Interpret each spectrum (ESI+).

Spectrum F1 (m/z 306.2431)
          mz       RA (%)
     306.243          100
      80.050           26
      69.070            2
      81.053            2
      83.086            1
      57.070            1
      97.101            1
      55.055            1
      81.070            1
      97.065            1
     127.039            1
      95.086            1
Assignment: The ion is C19H32NO2+. Elutes at 3.8 min.
Annotated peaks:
- 306.243 = C19H32NO2+ precursor
- 83.086 = C6H11+
- 80.050 = C5H6N+
- 69.070 = C5H9+
- 57.070 = C4H9+

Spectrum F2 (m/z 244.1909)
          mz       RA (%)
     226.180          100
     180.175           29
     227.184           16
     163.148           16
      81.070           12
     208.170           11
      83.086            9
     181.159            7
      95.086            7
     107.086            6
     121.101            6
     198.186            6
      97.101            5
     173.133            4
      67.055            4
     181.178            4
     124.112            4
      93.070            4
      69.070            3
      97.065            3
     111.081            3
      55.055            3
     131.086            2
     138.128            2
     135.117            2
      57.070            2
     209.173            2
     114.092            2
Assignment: C13H26NO3+; most likely C13H25NO3 as [M+H]+. No structure assigned. Likely class: Fatty Acyls. Elutes at 3.8 min.
Chance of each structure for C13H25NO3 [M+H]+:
- 13-amino-13-oxotridecanoic acid, NC(=O)CCCCCCCCCCCC(=O)O (in silico) 0.21
- none of these 0.79
Annotated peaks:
- 226.180 = C13H24NO2+ (H2O lost)
- 208.170 = C13H22NO+ (2 H2O lost)
- 198.186 = C12H24NO+ (CH2O2 lost)
- 181.159 = C12H21O+ (CH5NO2 lost)
- 180.175 = C12H22N+ (CH2O2 + H2O lost)
- 173.133 = C13H17+ (H9NO3 lost)
- 163.148 = C12H19+ (CH7NO3 lost)
- 121.101 = C9H13+ (C4H13NO3 lost)
- 107.086 = C8H11+ (C5H15NO3 lost)
- 97.101 = C7H13+ (C6H13NO3 lost)
- 95.086 = C7H11+ (C6H15NO3 lost)
- 83.086 = C6H11+ (C7H15NO3 lost)
- 81.070 = C6H9+ (C7H17NO3 lost)
- 67.055 = C5H7+ (C8H19NO3 lost)

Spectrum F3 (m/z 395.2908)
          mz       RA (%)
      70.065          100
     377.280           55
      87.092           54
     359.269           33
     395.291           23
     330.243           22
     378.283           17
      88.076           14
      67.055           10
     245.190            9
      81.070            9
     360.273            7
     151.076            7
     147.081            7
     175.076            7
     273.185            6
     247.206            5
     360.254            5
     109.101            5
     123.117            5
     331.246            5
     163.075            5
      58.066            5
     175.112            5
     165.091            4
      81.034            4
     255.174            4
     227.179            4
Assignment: C22H39N2O4+; most likely C22H38N2O4 as [M+H]+. No structure assigned. Elutes at 3.8 min.
Annotated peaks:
- 395.291 = C22H39N2O4+ precursor
- 377.280 = C22H37N2O3+ (H2O lost)
- 360.254 = C22H34NO3+ (H2O + NH3 lost)
- 359.269 = C22H35N2O2+ (2 H2O lost)
- 330.243 = C21H32NO2+ (CH7NO2 lost)
- 247.206 = C17H27O+ (C5H12N2O3 lost)
- 245.190 = C17H25O+ (C5H14N2O3 lost)
- 175.112 = C12H15O+
- 175.076 = C11H11O2+
- 163.075 = C10H11O2+
- 151.076 = C9H11O2+
- 147.081 = C10H11O+
- 123.117 = C9H15+
- 109.101 = C8H13+
- 88.076 = C4H10NO+
- 87.092 = C4H11N2+
- 81.070 = C6H9+
- 70.065 = C4H8N+
- 67.055 = C5H7+
- 58.066 = C3H8N+

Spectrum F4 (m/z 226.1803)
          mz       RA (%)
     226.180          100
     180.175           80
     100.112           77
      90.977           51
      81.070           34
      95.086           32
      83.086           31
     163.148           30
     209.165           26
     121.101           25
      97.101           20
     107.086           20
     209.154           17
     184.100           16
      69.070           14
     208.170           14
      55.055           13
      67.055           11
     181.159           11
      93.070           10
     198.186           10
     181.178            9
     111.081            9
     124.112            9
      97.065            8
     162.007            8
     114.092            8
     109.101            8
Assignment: The ion is C13H24NO2+. Elutes at 3.8 min.
Chance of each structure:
- 13-amino-13-oxotridecanoic acid, NC(=O)CCCCCCCCCCCC(=O)O as [M+H-H2O]+ (in silico) 0.09
- azacyclotetradecane-2,14-dione, O=C1CCCCCCCCCCCC(=O)N1 as [M+H]+ 0.03
- 12-(methylamino)-12-oxododecanoic acid, CNC(=O)CCCCCCCCCCC(=O)O as [M+H-H2O]+ 0.03
- none of these 0.85
Annotated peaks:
- 226.180 = C13H24NO2+ precursor
- 209.154 = C13H21O2+ (NH3 lost)
- 208.170 = C13H22NO+ (H2O lost)
- 198.186 = C12H24NO+ (CO lost)
- 181.159 = C12H21O+ (CH3NO lost)
- 180.175 = C12H22N+ (CH2O2 lost)
- 163.148 = C12H19+ (CH5NO2 lost)
- 124.112 = C8H14N+ (C5H10O2 lost)
- 121.101 = C9H13+ (C4H11NO2 lost)
- 114.092 = C6H12NO+ (C7H12O lost)
- 111.081 = C7H11O+ (C6H13NO lost)
- 109.101 = C8H13+ (C5H11NO2 lost)
- 107.086 = C8H11+ (C5H13NO2 lost)
- 100.112 = C6H14N+ (C7H10O2 lost)
- 97.101 = C7H13+ (C6H11NO2 lost)
- 97.065 = C6H9O+ (C7H15NO lost)
- 95.086 = C7H11+ (C6H13NO2 lost)
- 93.070 = C7H9+ (C6H15NO2 lost)
- 83.086 = C6H11+ (C7H13NO2 lost)
- 81.070 = C6H9+ (C7H15NO2 lost)
- 69.070 = C5H9+ (C8H15NO2 lost)
- 67.055 = C5H7+ (C8H17NO2 lost)
- 55.055 = C4H7+ (C9H17NO2 lost)

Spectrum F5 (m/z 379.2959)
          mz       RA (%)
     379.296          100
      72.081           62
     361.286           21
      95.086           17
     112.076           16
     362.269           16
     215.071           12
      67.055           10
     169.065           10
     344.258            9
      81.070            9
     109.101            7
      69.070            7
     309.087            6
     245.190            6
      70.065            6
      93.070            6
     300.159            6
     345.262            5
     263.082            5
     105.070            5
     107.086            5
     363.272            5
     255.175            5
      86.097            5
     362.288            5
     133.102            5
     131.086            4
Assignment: C22H39N2O3+; most likely C22H38N2O3 as [M+H]+. No structure assigned. Elutes at 3.8 min.
Annotated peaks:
- 379.296 = C22H39N2O3+ precursor
- 362.269 = C22H36NO3+ (NH3 lost)
- 361.286 = C22H37N2O2+ (H2O lost)
- 344.258 = C22H34NO2+ (H2O + NH3 lost)
- 245.190 = C17H25O+ (C5H14N2O2 lost)
- 169.065 = C12H9O+
- 133.102 = C10H13+
- 131.086 = C10H11+
- 112.076 = C6H10NO+
- 109.101 = C8H13+
- 107.086 = C8H11+
- 105.070 = C8H9+
- 95.086 = C7H11+
- 93.070 = C7H9+
- 86.097 = C5H12N+
- 81.070 = C6H9+
- 72.081 = C4H10N+
- 70.065 = C4H8N+
- 69.070 = C5H9+
- 67.055 = C5H7+

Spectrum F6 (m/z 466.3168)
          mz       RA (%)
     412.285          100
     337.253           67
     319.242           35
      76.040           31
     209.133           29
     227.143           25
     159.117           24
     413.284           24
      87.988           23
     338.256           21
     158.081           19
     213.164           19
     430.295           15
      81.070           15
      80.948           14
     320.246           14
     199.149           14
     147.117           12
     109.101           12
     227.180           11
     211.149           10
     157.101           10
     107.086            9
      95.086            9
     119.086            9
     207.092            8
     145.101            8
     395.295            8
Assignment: Level 3: C26H43NO6 | [M+H]+ | glycocholic acid or isomer | CC(CCC(=O)NCC(=O)O)C1CCC2C3C(O)CC4CC(O)CCC4(C)C3CC(O)C12C. Compound class: Steroids and steroid derivatives. Elutes at 3.9 min.
Annotated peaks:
- 430.295 = C26H40NO4+ (2 H2O lost)
- 412.285 = C26H38NO3+ (3 H2O lost)
- 337.253 = C24H33O+ (C2H11NO5 lost)
- 319.242 = C24H31+ (C2H13NO6 lost)
- 227.180 = C17H23+
- 227.143 = C16H19O+
- 213.164 = C16H21+
- 211.149 = C16H19+
- 209.133 = C16H17+
- 199.149 = C15H19+
- 159.117 = C12H15+
- 158.081 = C7H12NO3+
- 157.101 = C12H13+
- 147.117 = C11H15+
- 145.101 = C11H13+
- 119.086 = C9H11+
- 109.101 = C8H13+
- 107.086 = C8H11+
- 95.086 = C7H11+
- 81.070 = C6H9+
- 76.040 = C2H6NO2+

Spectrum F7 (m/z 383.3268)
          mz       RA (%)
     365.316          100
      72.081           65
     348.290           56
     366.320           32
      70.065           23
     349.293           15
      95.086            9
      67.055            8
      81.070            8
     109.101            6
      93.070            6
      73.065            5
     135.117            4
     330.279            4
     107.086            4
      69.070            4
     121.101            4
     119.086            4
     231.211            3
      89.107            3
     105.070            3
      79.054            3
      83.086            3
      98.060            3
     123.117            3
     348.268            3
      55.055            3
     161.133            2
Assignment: C22H43N2O3+; most likely C22H42N2O3 as [M+H]+. No structure assigned. Elutes at 3.9 min.
Annotated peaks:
- 365.316 = C22H41N2O2+ (H2O lost)
- 348.290 = C22H38NO2+ (H2O + NH3 lost)
- 135.117 = C10H15+
- 109.101 = C8H13+
- 95.086 = C7H11+
- 93.070 = C7H9+
- 81.070 = C6H9+
- 73.065 = C4H9O+
- 72.081 = C4H10N+
- 70.065 = C4H8N+
- 67.055 = C5H7+

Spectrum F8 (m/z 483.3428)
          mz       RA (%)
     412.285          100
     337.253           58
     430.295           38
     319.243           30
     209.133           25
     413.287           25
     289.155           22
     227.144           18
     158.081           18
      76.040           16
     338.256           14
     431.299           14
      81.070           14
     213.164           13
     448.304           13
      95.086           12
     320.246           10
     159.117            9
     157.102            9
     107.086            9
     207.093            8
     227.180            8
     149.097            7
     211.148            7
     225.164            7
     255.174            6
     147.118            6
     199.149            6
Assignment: Tentative: glycocholic acid (C26H43NO6, [M+NH4]+), CC(CCC(=O)NCC(=O)O)C1CCC2C3C(O)CC4CC(O)CCC4(C)C3CC(O)C12C, or a close isomer. (Lipids and lipid-like molecules / Steroids and steroid derivatives). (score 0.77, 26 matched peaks). Elutes at 3.9 min.
Annotated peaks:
- 430.295 = C26H40NO4+ (2 H2O + NH3 lost)
- 412.285 = C26H38NO3+ (H9NO3 lost)
- 337.253 = C24H33O+ (C2H14N2O5 lost)
- 319.243 = C24H31+ (C2H16N2O6 lost)
- 255.174 = C18H23O+
- 227.180 = C17H23+
- 227.144 = C16H19O+
- 225.164 = C17H21+
- 213.164 = C16H21+
- 211.148 = C16H19+
- 209.133 = C16H17+
- 199.149 = C15H19+
- 159.117 = C12H15+
- 158.081 = C7H12NO3+
- 157.102 = C12H13+
- 147.118 = C11H15+
- 107.086 = C8H11+
- 95.086 = C7H11+
- 81.070 = C6H9+
- 76.040 = C2H6NO2+

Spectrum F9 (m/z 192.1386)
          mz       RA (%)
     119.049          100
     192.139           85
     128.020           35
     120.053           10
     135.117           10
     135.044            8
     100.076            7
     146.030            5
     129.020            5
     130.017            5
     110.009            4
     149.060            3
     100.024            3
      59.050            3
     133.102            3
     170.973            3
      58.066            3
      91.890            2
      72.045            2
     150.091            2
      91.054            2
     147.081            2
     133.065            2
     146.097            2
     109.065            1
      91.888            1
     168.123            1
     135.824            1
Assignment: The ion is C12H18NO+. Likely class: Benzene and substituted derivatives. Elutes at 4.0 min.
Annotated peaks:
- 192.139 = C12H18NO+ precursor
- 135.117 = C10H15+ (C2H3NO lost)
- 119.049 = C8H7O+ (C4H11N lost)
- 100.076 = C5H10NO+ (C7H8 lost)

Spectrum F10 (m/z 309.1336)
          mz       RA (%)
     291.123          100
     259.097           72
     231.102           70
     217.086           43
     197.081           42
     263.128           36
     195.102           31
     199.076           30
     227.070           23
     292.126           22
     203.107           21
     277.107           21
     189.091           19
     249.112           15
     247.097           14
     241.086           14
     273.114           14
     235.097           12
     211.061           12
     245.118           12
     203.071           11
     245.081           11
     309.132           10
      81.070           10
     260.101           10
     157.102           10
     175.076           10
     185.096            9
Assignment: C16H21O6+; most likely C16H20O6 as [M+H]+. No structure assigned. Likely class: Prenol lipids. Elutes at 4.0 min.
Chance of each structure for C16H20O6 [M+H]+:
- COC1=C(OC)C(=O)C(CCC2(C)CCC(=O)O2)=C(C)C1=O 0.30
- COC1=C(OC)C(=O)C(CC=C(C)CCC(=O)O)=C(C)C1=O 0.17
- COCC12C(=O)C(OC)=CC(=O)C1CC=C(C)C2CC(=O)O 0.09
- C=CCC1=C(C(C)(C)CC(=O)O)C(=O)C(OC)=C(OC)C1=O 0.04
- none of these 0.40
Annotated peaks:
- 309.132 = C16H21O6+ precursor
- 291.123 = C16H19O5+ (H2O lost)
- 277.107 = C15H17O5+ (CH4O lost)
- 273.114 = C16H17O4+ (2 H2O lost)
- 263.128 = C15H19O4+ (CH2O2 lost)
- 259.097 = C15H15O4+ (CH6O2 lost)
- 249.112 = C14H17O4+ (C2H4O2 lost)
- 247.097 = C14H15O4+ (C2H6O2 lost)
- 245.118 = C15H17O3+ (CH2O2 + H2O lost)
- 245.081 = C14H13O4+ (C2H8O2 lost)
- 241.086 = C15H13O3+ (CH8O3 lost)
- 235.097 = C13H15O4+ (C3H6O2 lost)
- 231.102 = C14H15O3+ (C2H6O3 lost)
- 227.070 = C14H11O3+ (C2H10O3 lost)
- 217.086 = C13H13O3+ (C3H8O3 lost)
- 211.061 = C10H11O5+ (C6H10O lost)
- 203.107 = C13H15O2+ (C3H6O4 lost)
- 203.071 = C12H11O3+ (C4H10O3 lost)
- 199.076 = C13H11O2+ (C3H10O4 lost)
- 197.081 = C10H13O4+ (C6H8O2 lost)
- 195.102 = C11H15O3+ (C5H6O3 lost)
- 189.091 = C12H13O2+ (C4H8O4 lost)
- 185.096 = C13H13O+ (C3H8O5 lost)
- 175.076 = C11H11O2+ (C5H10O4 lost)
- 157.102 = C12H13+ (C4H8O6 lost)
- 81.070 = C6H9+

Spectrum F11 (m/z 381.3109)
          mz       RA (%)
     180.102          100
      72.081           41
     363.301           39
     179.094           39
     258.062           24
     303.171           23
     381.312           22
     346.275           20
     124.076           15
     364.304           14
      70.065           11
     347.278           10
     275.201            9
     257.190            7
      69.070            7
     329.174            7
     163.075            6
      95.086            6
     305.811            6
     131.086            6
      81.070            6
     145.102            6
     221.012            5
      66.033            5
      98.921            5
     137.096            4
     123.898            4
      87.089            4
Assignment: The ion is C22H41N2O3+. Elutes at 4.0 min.
Annotated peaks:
- 381.312 = C22H41N2O3+ precursor
- 363.301 = C22H39N2O2+ (H2O lost)
- 346.275 = C22H36NO2+ (H2O + NH3 lost)
- 180.102 = C10H14NO2+
- 179.094 = C10H13NO2+•
- 163.075 = C10H11O2+
- 145.102 = C11H13+
- 137.096 = C9H13O+
- 131.086 = C10H11+
- 124.076 = C7H10NO+
- 95.086 = C7H11+
- 81.070 = C6H9+
- 72.081 = C4H10N+
- 70.065 = C4H8N+
- 69.070 = C5H9+
- 66.033 = C4H4N+

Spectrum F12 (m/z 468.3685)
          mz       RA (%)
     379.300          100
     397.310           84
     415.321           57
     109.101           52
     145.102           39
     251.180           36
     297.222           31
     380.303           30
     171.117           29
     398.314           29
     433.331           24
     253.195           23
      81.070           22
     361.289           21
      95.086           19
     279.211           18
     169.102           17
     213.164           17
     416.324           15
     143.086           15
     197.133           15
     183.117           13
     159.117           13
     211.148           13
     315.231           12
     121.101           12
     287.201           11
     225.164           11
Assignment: C27H50NO5+; most likely C27H46O5 as [M+NH4]+. No structure assigned. Likely class: Steroids and steroid derivatives. Elutes at 4.1 min.
Annotated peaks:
- 433.331 = C27H45O4+ (H2O + NH3 lost)
- 415.321 = C27H43O3+ (2 H2O + NH3 lost)
- 397.310 = C27H41O2+ (H9NO3 lost)
- 379.300 = C27H39O+ (H11NO4 lost)
- 253.195 = C19H25+
- 251.180 = C19H23+
- 225.164 = C17H21+
- 213.164 = C16H21+
- 211.148 = C16H19+
- 197.133 = C15H17+
- 183.117 = C14H15+
- 171.117 = C13H15+
- 169.102 = C13H13+
- 159.117 = C12H15+
- 145.102 = C11H13+
- 143.086 = C11H11+
- 121.101 = C9H13+
- 109.101 = C8H13+
- 95.086 = C7H11+
- 81.070 = C6H9+

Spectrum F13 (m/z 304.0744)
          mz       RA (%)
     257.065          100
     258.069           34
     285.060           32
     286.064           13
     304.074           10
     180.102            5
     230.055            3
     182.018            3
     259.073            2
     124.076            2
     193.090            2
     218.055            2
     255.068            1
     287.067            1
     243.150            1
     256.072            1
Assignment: Not annotated. Elutes at 4.1 min.

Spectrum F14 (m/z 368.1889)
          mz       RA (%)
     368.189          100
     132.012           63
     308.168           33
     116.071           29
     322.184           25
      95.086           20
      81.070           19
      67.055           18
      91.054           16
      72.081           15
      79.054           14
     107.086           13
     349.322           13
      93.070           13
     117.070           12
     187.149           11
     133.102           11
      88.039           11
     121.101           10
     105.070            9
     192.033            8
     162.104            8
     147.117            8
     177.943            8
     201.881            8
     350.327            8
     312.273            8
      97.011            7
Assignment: C19H30NO4S+; most likely C19H29NO4S as [M+H]+. No structure assigned. Elutes at 4.1 min.
Annotated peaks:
- 368.189 = C19H30NO4S+ precursor
- 322.184 = C18H28NO2S+ (CH2O2 lost)
- 308.168 = C17H26NO2S+ (C2H4O2 lost)
- 192.033 = C6H10NO4S+ (C13H20 lost)
- 187.149 = C14H19+ (C5H11NO4S lost)
- 162.104 = C11H14O+•
- 147.117 = C11H15+
- 133.102 = C10H13+
- 132.012 = C4H6NO2S+
- 121.101 = C9H13+
- 117.070 = C9H9+
- 116.071 = C5H10NO2+
- 107.086 = C8H11+
- 105.070 = C8H9+
- 97.011 = C5H5S+
- 95.086 = C7H11+
- 93.070 = C7H9+
- 91.054 = C7H7+
- 88.039 = C3H6NO2+
- 81.070 = C6H9+
- 79.054 = C6H7+
- 72.081 = C4H10N+
- 67.055 = C5H7+

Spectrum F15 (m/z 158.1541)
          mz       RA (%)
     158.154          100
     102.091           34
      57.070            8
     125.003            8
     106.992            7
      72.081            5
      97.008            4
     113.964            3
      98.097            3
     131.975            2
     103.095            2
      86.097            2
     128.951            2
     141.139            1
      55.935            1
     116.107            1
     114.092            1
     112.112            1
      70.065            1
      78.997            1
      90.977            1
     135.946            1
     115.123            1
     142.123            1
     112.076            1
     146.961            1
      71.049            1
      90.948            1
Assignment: The ion is C9H20NO+. Elutes at 4.1 min.
Annotated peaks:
- 158.154 = C9H20NO+ precursor
- 102.091 = C5H12NO+ (C4H8 lost)
- 98.097 = C6H12N+ (C3H8O lost)
- 86.097 = C5H12N+ (C4H8O lost)
- 72.081 = C4H10N+ (C5H10O lost)
- 57.070 = C4H9+ (C5H11NO lost)

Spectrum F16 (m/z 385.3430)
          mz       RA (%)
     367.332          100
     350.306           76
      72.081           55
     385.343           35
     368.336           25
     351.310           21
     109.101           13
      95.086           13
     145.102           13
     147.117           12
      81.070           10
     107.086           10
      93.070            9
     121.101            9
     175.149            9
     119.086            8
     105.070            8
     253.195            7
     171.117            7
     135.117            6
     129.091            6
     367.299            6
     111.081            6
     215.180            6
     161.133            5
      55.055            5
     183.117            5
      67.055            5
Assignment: C22H45N2O3+; most likely C22H44N2O3 as [M+H]+. No structure assigned. Elutes at 4.1 min.
Annotated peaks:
- 385.343 = C22H45N2O3+ precursor
- 367.332 = C22H43N2O2+ (H2O lost)
- 350.306 = C22H40NO2+ (H2O + NH3 lost)
- 183.117 = C14H15+
- 175.149 = C13H19+
- 171.117 = C13H15+
- 161.133 = C12H17+
- 147.117 = C11H15+
- 145.102 = C11H13+
- 135.117 = C10H15+
- 129.091 = C7H13O2+
- 121.101 = C9H13+
- 119.086 = C9H11+
- 111.081 = C7H11O+
- 109.101 = C8H13+
- 107.086 = C8H11+
- 105.070 = C8H9+
- 95.086 = C7H11+
- 93.070 = C7H9+
- 81.070 = C6H9+
- 72.081 = C4H10N+
- 67.055 = C5H7+
- 55.055 = C4H7+

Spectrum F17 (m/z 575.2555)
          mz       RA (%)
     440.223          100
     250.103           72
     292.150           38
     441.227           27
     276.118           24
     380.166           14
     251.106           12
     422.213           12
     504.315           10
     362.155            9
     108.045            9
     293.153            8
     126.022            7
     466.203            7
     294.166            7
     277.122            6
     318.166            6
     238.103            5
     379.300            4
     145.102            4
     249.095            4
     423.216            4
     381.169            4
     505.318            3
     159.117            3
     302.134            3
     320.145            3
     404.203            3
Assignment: Level 3: C33H35FN2O6 | [M+H]+ | para-Hydroxyatorvastatin or isomer | c1ccc(-c2c(C(=O)Nc3ccc(O)cc3)c(C(C)C)n(CCC(O)CC(O)CC(=O)O)c2-c2ccc(F)cc2)cc1 The isomer ortho-Hydroxyatorvastatin (CC(C)c1c(C(=O)Nc2ccccc2O)c(-c2ccccc2)c(-c2ccc(F)cc2)n1CCC(O)CC(O)CC(=O)O) fits about as well. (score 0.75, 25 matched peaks). Elutes at 4.1 min.
Annotated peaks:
- 318.166 = C22H21FN+
- 302.134 = C21H17FN+
- 294.166 = C20H21FN+
- 292.150 = C20H19FN+
- 276.118 = C19H15FN+
- 250.103 = C17H13FN+
- 238.103 = C16H13FN+
- 108.045 = C6H6NO+

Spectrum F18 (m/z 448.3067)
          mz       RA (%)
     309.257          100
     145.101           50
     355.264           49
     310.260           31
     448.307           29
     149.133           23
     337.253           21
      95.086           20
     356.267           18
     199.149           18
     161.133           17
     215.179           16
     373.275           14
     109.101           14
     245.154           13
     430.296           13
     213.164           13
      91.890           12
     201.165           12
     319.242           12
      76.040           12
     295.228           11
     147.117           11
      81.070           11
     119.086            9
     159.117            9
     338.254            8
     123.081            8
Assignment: The ion is C26H42NO5+. Likely class: Steroids and steroid derivatives. Elutes at 4.2 min.
Annotated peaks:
- 448.307 = C26H42NO5+ precursor
- 430.296 = C26H40NO4+ (H2O lost)
- 373.275 = C24H37O3+ (C2H5NO2 lost)
- 355.264 = C24H35O2+ (C2H7NO3 lost)
- 337.253 = C24H33O+ (C2H9NO4 lost)
- 319.242 = C24H31+ (C2H11NO5 lost)
- 309.257 = C23H33+ (C3H9NO5 lost)
- 295.228 = C18H31O3+ (C8H11NO2 lost)
- 245.154 = C16H21O2+
- 215.179 = C16H23+
- 213.164 = C16H21+
- 201.165 = C15H21+
- 199.149 = C15H19+
- 161.133 = C12H17+
- 159.117 = C12H15+
- 149.133 = C11H17+
- 147.117 = C11H15+
- 145.101 = C11H13+
- 123.081 = C8H11O+
- 119.086 = C9H11+
- 109.101 = C8H13+
- 95.086 = C7H11+
- 81.070 = C6H9+
- 76.040 = C2H6NO2+

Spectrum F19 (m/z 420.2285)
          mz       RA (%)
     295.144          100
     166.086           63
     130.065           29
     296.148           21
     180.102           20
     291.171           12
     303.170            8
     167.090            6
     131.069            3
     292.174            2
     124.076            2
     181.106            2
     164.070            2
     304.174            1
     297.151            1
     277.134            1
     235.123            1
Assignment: Best ion formula, uncertain: C25H30N3O3+. Elutes at 4.2 min.
Annotated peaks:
- 303.170 = C17H23N2O3+ (C8H7N lost)
- 295.144 = C18H19N2O2+ (C7H11NO lost)
- 291.171 = C16H23N2O3+ (C9H7N lost)
- 180.102 = C10H14NO2+
- 166.086 = C9H12NO2+
- 130.065 = C9H8N+

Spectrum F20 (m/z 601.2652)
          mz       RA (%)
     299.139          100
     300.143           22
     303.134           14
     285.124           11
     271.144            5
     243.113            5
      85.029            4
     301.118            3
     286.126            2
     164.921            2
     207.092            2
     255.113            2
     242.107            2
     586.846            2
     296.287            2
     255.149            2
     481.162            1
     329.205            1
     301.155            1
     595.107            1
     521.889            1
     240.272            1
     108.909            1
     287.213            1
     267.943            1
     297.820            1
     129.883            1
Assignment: The ion is C33H37N4O7+. Likely class: Tetrapyrroles and derivatives. Elutes at 4.2 min.
Annotated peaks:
- 303.134 = C16H19N2O4+
- 299.139 = C17H19N2O3+
- 285.124 = C16H17N2O3+
- 271.144 = C16H19N2O2+
- 243.113 = C14H15N2O2+

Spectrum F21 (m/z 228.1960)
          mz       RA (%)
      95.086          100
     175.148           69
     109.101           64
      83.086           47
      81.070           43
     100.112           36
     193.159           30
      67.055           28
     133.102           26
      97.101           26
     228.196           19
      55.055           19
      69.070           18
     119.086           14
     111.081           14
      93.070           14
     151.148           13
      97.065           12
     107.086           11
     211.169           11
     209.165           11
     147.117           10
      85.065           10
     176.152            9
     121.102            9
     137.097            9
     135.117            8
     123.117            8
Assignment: The ion is C13H26NO2+. Likely class: Fatty Acyls. Elutes at 4.2 min.
Annotated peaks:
- 228.196 = C13H26NO2+ precursor
- 211.169 = C13H23O2+ (NH3 lost)
- 193.159 = C13H21O+ (H2O + NH3 lost)
- 175.148 = C13H19+ (2 H2O + NH3 lost)
- 151.148 = C11H19+ (C2H7NO2 lost)
- 147.117 = C11H15+ (C2H11NO2 lost)
- 135.117 = C10H15+ (C3H11NO2 lost)
- 133.102 = C10H13+ (C3H13NO2 lost)
- 123.117 = C9H15+ (C4H11NO2 lost)
- 121.102 = C9H13+ (C4H13NO2 lost)
- 119.086 = C9H11+ (C4H15NO2 lost)
- 111.081 = C7H11O+ (C6H15NO lost)
- 109.101 = C8H13+ (C5H13NO2 lost)
- 107.086 = C8H11+ (C5H15NO2 lost)
- 100.112 = C6H14N+ (C7H12O2 lost)
- 97.101 = C7H13+ (C6H13NO2 lost)
- 97.065 = C6H9O+ (C7H17NO lost)
- 95.086 = C7H11+ (C6H15NO2 lost)
- 93.070 = C7H9+ (C6H17NO2 lost)
- 85.065 = C5H9O+ (C8H17NO lost)
- 83.086 = C6H11+ (C7H15NO2 lost)
- 81.070 = C6H9+ (C7H17NO2 lost)
- 69.070 = C5H9+ (C8H17NO2 lost)
- 67.055 = C5H7+ (C8H19NO2 lost)
- 55.055 = C4H7+ (C9H19NO2 lost)

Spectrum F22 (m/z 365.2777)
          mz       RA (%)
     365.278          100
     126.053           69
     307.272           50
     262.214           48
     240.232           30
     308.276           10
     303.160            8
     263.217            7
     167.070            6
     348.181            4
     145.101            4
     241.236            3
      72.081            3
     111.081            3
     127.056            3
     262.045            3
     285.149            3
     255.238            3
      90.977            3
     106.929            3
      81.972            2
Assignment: Lauramidopropyl betaine, CCCCCCCCCCCC(=O)NCCC[N+](C)(C)CC(=O)[O-] or a close isomer (C19H38N2O3, [M+Na]+). Likely class: Carboxylic acids and derivatives. Elutes at 4.2 min.
Chance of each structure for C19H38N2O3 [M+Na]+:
- Lauramidopropyl betaine, CCCCCCCCCCCC(=O)NCCC[N+](C)(C)CC(=O)[O-] 0.91
- none of these 0.09
Annotated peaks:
- 365.278 = C19H38N2NaO3+ precursor
- 307.272 = C17H36N2NaO+ (C2H2O2 lost)
- 262.214 = C15H29NNaO+ (C4H9NO2 lost)
- 240.232 = C15H30NO+ (C4H8NNaO2 lost)
- 167.070 = C9H11O3+ (C10H27N2Na lost)
- 145.101 = C11H13+
- 126.053 = C4H9NNaO2+
- 111.081 = C7H11O+
- 72.081 = C4H10N+

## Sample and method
Organism or sample type: Homo sapiens
MS platform: Q Exactive
Preparation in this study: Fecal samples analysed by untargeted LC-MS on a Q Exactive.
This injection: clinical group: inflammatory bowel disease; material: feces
Title: IBD Stool Samples Metabolomics
